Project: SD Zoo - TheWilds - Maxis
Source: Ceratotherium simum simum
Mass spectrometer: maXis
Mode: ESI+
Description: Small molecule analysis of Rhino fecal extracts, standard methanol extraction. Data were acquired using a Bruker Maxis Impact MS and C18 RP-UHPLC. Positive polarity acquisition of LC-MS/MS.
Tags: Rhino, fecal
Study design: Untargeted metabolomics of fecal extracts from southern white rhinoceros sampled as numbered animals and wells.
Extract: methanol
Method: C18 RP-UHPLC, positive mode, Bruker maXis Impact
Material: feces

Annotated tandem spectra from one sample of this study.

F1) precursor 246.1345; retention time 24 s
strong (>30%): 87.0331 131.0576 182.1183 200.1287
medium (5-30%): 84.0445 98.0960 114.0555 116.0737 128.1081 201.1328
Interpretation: Composition C11H20NO5+; not identified further.
Annotated peaks: 84.0445: C4H6NO+ (C7H14O4 lost); 98.0960: C6H12N+ (C5H8O5 lost); 114.0555: C5H8NO2+ (C6H12O3 lost); 128.1081: C7H14NO+ (C4H6O4 lost); 182.1183: C10H16NO2+ (CH2O2 + H2O lost); 200.1287: C10H18NO3+ (CH2O2 lost)
Structure candidates for C11H19NO5 [M+H]+, most likely first: 11% CC(C)CC(C(=O)O)N1CC(O)CC1C(=O)O; 89% something else

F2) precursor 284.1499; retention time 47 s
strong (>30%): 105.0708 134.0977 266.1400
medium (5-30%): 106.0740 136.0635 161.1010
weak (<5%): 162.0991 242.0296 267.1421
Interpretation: Ion C14H22NO5+, likely [M+H]+ of C14H21NO5; structure open.
Annotated peaks: 105.0708: C8H9+ (C6H13NO5 lost); 134.0977: C9H12N+ (C5H10O5 lost); 266.1400: C14H20NO4+ (H2O lost)

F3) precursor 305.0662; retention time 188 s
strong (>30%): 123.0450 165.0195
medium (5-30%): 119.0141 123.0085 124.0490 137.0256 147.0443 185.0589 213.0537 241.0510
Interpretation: Ion C15H13O7+, likely [M+H]+ of C15H12O7; structure open.
Annotated peaks: 137.0256: C7H5O3+ (C8H8O4 lost); 147.0443: C9H7O2+ (C6H6O5 lost); 165.0195: C8H5O4+ (C7H8O3 lost); 241.0510: C14H9O4+ (CH2O2 + H2O lost)

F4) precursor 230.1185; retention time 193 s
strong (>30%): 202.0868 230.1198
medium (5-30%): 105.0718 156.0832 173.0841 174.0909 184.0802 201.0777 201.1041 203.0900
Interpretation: Ion C14H16NO2+, likely [M+H]+ of C14H15NO2; structure open.
Annotated peaks: 105.0718: C8H9+ (C6H7NO2 lost); 156.0832: C11H10N+ (C3H6O2 lost); 174.0909: C11H12NO+ (C3H4O lost); 202.0868: C12H12NO2+ (C2H4 lost); 230.1198: C14H16NO2+ (precursor)

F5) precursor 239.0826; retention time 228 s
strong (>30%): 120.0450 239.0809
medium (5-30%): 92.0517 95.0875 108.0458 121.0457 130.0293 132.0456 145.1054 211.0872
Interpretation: Composition C14H11N2O2+; not identified further.
Annotated peaks: 92.0517: C6H6N+ (C8H5NO2 lost); 108.0458: C6H6NO+ (C8H5NO lost); 120.0450: C7H6NO+ (C7H5NO lost); 132.0456: C8H6NO+ (C6H5NO lost); 211.0872: C13H11N2O+ (CO lost); 239.0809: C14H11N2O2+ (precursor)
